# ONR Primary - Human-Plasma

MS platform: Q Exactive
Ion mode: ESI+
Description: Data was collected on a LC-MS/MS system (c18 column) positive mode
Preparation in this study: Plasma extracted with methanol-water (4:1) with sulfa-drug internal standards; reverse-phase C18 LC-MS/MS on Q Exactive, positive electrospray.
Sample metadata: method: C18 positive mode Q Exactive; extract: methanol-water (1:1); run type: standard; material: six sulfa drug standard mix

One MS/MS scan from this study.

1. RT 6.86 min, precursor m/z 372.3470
{"msms": [[372.3480, 18, "precursor"], [284.2660, 12], [283.2625, 100, "C18H35O2+"]]}
Ion formula C22H46NO3+; adduct and structure open. Estimated probability 0.98.
